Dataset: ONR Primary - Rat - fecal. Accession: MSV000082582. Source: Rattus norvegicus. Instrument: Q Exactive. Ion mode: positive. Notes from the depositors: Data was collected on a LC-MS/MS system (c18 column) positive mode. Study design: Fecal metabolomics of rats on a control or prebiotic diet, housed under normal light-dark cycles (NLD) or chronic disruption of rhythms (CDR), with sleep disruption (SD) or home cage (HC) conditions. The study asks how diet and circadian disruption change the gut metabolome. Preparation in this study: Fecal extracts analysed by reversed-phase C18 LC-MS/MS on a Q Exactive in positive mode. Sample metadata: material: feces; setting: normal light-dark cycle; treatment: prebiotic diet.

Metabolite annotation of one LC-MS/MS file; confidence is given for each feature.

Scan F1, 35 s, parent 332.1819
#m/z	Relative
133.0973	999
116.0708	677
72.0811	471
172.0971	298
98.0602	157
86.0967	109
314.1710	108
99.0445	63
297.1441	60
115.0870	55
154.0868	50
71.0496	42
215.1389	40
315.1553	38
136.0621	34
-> C14H26N3O6+; most likely C14H25N3O6 as [M+H]+. No structure assigned. (p = 0.96).
Peak assignments: 71.0496 C4H7O+; 72.0811 C4H10N+; 86.0967 C5H12N+; 98.0602 C5H8NO+; 99.0445 C5H7O2+; 115.0870 C5H11N2O+; 116.0708 C5H10NO2+; 133.0973 C5H13N2O2+; 154.0868 C8H12NO2+; 172.0971 C8H14NO3+; 215.1389 C10H19N2O3+; 297.1441 C14H21N2O5+ (loss of H2O + NH3); 314.1710 C14H24N3O5+ (loss of H2O)

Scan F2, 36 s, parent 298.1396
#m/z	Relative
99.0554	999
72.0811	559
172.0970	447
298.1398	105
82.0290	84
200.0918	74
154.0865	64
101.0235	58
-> C13H20N3O5+; most likely C13H19N3O5 as [M+H]+. No structure assigned. Likely class: Carboxylic acids and derivatives. (p = 0.96).
Peak assignments: 72.0811 C4H10N+; 82.0290 C4H4NO+; 99.0554 C4H7N2O+; 101.0235 C4H5O3+; 154.0865 C8H12NO2+; 172.0970 C8H14NO3+; 200.0918 C9H14NO4+ (loss of C4H6N2O); 298.1398 C13H20N3O5+ precursor
Ranked candidates for C13H19N3O5 [M+H]+: Cc1cc(NC(=O)C(NC(=O)CCC(=O)O)C(C)C)on1 (in silico): 0.19; something else: 0.81

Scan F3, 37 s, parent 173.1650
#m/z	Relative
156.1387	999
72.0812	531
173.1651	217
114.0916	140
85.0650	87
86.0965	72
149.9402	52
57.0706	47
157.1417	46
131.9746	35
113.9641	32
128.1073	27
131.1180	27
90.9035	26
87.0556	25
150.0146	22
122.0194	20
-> C9H21N2O+; most likely C9H20N2O as [M+H]+. No structure assigned. Likely class: Carboximidic acids and derivatives. (p = 0.98).
Peak assignments: 57.0706 C4H9+; 72.0812 C4H10N+; 85.0650 C5H9O+ (loss of C4H12N2); 86.0965 C5H12N+ (loss of C4H9NO); 114.0916 C6H12NO+ (loss of C3H9N); 156.1387 C9H18NO+ (loss of NH3); 173.1651 C9H21N2O+ precursor

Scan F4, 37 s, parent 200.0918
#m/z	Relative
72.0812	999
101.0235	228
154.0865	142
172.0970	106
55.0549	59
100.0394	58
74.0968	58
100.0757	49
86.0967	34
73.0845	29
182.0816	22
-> Ion formula C9H14NO4+; adduct and structure open. Likely class: Carboxylic acids and derivatives. (p = 1.00).
Peak assignments: 55.0549 C4H7+; 72.0812 C4H10N+; 100.0394 C4H6NO2+; 100.0757 C5H10NO+; 101.0235 C4H5O3+ (loss of C5H9NO); 154.0865 C8H12NO2+ (loss of CH2O2); 172.0970 C8H14NO3+ (loss of CO)

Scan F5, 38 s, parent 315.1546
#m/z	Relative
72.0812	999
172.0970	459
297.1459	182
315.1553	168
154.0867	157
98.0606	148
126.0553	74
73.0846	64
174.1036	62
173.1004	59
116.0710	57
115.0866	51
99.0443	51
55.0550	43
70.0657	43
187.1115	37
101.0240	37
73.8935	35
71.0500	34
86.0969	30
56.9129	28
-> C14H23N2O6+; most likely C14H22N2O6 as [M+H]+. No structure assigned. (p = 0.74).
Peak assignments: 55.0550 C4H7+; 70.0657 C4H8N+; 72.0812 C4H10N+; 98.0606 C5H8NO+; 99.0443 C5H7O2+; 115.0866 C5H11N2O+; 116.0710 C5H10NO2+; 126.0553 C6H8NO2+; 154.0867 C8H12NO2+; 172.0970 C8H14NO3+; 297.1459 C14H21N2O5+ (loss of H2O); 315.1553 C14H23N2O6+ precursor
